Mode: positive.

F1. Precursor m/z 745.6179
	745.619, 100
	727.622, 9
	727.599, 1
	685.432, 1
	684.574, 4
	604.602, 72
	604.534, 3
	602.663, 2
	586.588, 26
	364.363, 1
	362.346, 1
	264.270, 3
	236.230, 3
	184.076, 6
The ion is C42H86N2O6P+. Likely class: Organic phosphoric acids and derivatives. Estimated probability 1.00. RT = 7.8 min.
Peak formulas, by exact mass: 745.619 C42H86N2O6P+ precursor; 684.574 C40H79NO5P+ (loss of C2H7NO); 604.602 C40H78NO2+ (loss of C2H8NO4P); 264.270 C18H34N+; 184.076 C12H10NO+

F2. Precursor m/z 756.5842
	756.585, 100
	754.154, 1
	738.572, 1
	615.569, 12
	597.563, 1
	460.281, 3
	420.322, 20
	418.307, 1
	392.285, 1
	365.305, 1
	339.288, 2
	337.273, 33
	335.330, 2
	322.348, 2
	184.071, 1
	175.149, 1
Likely formula C43H82NO7P ([M+H]+, ion C43H83NO7P+). Likely class: Glycerophospholipids. Estimated probability 0.99. RT = 7.9 min.
Peak formulas, by exact mass: 756.585 C43H83NO7P+ precursor; 615.569 C41H75O3+ (loss of C2H8NO4P); 460.281 C23H43NO6P+; 420.322 C22H47NO4P+; 339.288 C21H39O3+; 337.273 C21H37O3+; 335.330 C23H43O+; 322.348 C22H44N+

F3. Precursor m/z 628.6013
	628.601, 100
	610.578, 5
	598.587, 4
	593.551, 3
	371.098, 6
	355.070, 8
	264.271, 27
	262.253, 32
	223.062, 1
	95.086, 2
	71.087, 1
Tentative composition C42H78NO2+. Estimated probability 0.65. RT = 8.2 min.
Peak formulas, by exact mass: 628.601 C42H78NO2+ precursor; 264.271 C18H34N+; 262.253 C18H32N+; 95.086 C7H11+

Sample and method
Organism: Homo sapiens
Clinical group: metabolic syndrome
Time: visit 4
Material: plasma
Study: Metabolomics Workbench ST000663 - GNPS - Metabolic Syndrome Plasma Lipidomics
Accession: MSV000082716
